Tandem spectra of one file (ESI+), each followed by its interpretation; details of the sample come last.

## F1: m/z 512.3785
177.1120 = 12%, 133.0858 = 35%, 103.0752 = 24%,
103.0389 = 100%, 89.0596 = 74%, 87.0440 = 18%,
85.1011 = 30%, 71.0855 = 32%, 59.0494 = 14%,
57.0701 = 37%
Likely formula C25H50O9 ([M+NH4]+, ion C25H54NO9+). Elutes at 6.9 min.
Structure candidates for C25H50O9 [M+NH4]+, most likely first: CCCCCCCCCCCOCCOCCOCCOCCOCCOCCOCC(=O)O 0.43; not listed 0.57
Peak assignments: 177.1120 = C8H17O4+; 133.0858 = C6H13O3+; 103.0752 = C5H11O2+; 103.0389 = C4H7O3+; 89.0596 = C4H9O2+; 87.0440 = C4H7O2+; 85.1011 = C6H13+; 71.0855 = C5H11+; 59.0494 = C3H7O+; 57.0701 = C4H9+

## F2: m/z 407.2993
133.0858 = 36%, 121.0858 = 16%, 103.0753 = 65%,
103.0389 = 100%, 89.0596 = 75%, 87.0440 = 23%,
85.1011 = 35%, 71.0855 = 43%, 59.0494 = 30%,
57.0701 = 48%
Likely formula C21H42O7 ([M+H]+, ion C21H43O7+). Class: Carboxylic acids and derivatives. Elutes at 6.9 min.
Structure candidates for C21H42O7 [M+H]+, most likely first: CCCCCCCCCCCOCCOCCOCCOCCOCC(=O)O 0.12; not listed 0.88
Peak assignments: 133.0858 = C6H13O3+; 121.0858 = C5H13O3+; 103.0753 = C5H11O2+; 103.0389 = C4H7O3+; 89.0596 = C4H9O2+; 87.0440 = C4H7O2+; 85.1011 = C6H13+; 71.0855 = C5H11+; 59.0494 = C3H7O+; 57.0701 = C4H9+

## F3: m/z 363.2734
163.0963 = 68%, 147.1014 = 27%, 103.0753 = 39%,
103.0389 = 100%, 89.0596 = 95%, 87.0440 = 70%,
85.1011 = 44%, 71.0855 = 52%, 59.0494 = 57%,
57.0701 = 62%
Likely formula C19H38O6 ([M+H]+, ion C19H39O6+). Elutes at 7.0 min.
Peak assignments: 163.0963 = C7H15O4+; 147.1014 = C7H15O3+; 103.0753 = C5H11O2+; 103.0389 = C4H7O3+; 89.0596 = C4H9O2+; 87.0440 = C4H7O2+; 85.1011 = C6H13+; 71.0855 = C5H11+; 59.0494 = C3H7O+; 57.0701 = C4H9+

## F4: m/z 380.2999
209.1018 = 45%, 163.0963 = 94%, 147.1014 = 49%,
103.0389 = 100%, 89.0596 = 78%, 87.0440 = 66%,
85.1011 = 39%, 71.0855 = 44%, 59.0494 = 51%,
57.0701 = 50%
Likely formula C19H38O6 ([M+NH4]+, ion C19H42NO6+). Class: Carboxylic acids and derivatives. Elutes at 7.0 min.
Structure candidates for C19H38O6 [M+NH4]+, most likely first: 2-[2-[2-(2-undecoxyethoxy)ethoxy]ethoxy]acetic acid, CCCCCCCCCCCOCCOCCOCCOCC(=O)O 0.41; not listed 0.59
Peak assignments: 209.1018 = C8H17O6+; 163.0963 = C7H15O4+; 147.1014 = C7H15O3+; 103.0389 = C4H7O3+; 89.0596 = C4H9O2+; 87.0440 = C4H7O2+; 85.1011 = C6H13+; 71.0855 = C5H11+; 59.0494 = C3H7O+; 57.0701 = C4H9+

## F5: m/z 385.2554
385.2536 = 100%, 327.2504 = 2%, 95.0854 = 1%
Likely formula C19H38O6 ([M+Na]+, ion C19H38NaO6+). This ion alone may not settle the call. Elutes at 7.0 min.
Peak assignments: 385.2536 = precursor; 327.2504 = C17H36NaO4+ (loss of C2H2O2); 95.0854 = C7H11+

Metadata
Source given for the study: built environment
Acquired on: Q Exactive
Sample: material: linoleum surface swab; extract: 50% ethanol; method: C18 positive ESI Q Exactive Plus; setting: teaching building; surface location: Floor 4 floor under water fountain
Data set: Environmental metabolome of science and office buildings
Tags: built environment
Repository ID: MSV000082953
